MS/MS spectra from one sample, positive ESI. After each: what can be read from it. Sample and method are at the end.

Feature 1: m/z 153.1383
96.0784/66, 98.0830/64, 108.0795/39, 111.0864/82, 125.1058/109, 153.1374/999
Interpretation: The ion is C9H17N2+. Class: Azepanes. Observed at 7.4 min.
Peak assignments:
- m/z 108.0795 C7H10N+ loss of C2H7N
- m/z 125.1058 C7H13N2+ loss of C2H4
- m/z 153.1374 C9H17N2+ (precursor)

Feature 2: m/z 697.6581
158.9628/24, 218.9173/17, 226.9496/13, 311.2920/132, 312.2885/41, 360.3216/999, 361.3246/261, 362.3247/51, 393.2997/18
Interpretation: The ion is C44H86N2NaO2+. Another ion of the same compound would help confirm this. Observed at 8.3 min.
Peak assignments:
- m/z 311.2920 C20H39O2+
- m/z 312.2885 C19H38NO2+
- m/z 360.3216 C22H43NNaO+

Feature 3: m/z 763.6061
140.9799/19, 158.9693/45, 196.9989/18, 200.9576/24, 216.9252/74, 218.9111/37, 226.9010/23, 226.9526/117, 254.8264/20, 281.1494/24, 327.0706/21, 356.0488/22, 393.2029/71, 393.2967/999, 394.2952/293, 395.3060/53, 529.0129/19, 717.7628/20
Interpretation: The ion is C44H84NaO8+. Class: Fatty Acyls. Observed at 8.8 min.

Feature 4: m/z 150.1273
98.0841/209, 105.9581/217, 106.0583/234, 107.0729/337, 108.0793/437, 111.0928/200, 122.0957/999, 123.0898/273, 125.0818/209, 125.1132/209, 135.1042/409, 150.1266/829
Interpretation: The ion is C10H16N+. Observed at 9.2 min.
Peak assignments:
- m/z 108.0793 C7H10N+ loss of C3H6
- m/z 122.0957 C8H12N+ loss of C2H4
- m/z 150.1266 C10H16N+ (precursor)

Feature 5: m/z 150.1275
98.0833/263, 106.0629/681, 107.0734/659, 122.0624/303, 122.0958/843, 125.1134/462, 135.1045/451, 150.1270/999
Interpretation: The ion is C10H16N+. Observed at 9.4 min.
Peak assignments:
- m/z 122.0958 C8H12N+ loss of C2H4
- m/z 150.1270 C10H16N+ (precursor)

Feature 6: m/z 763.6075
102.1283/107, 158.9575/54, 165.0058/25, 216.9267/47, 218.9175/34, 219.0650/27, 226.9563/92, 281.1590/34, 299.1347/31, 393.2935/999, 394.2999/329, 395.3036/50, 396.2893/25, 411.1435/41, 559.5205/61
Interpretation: The ion is C44H84NaO8+. Class: Fatty Acyls. Observed at 9.8 min.
Peak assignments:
- m/z 393.2935 C22H42NaO4+
- m/z 559.5205 C41H67+
Chance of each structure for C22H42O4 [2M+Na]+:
- Di(2-ethylhexyl) adipate, CCCCC(CC)COC(=O)CCCCC(=O)OCC(CC)CCCC 30%
- Dioctyl adipate, CCCCCCCCOC(=O)CCCCC(=O)OCCCCCCCC 8%
- not listed 62%

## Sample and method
Source given for the study: animalia
Acquired on: maXis
Preparation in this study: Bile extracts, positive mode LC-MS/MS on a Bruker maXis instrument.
Sample: material: feces; method: positive mode LC-MS/MS, maXis
Data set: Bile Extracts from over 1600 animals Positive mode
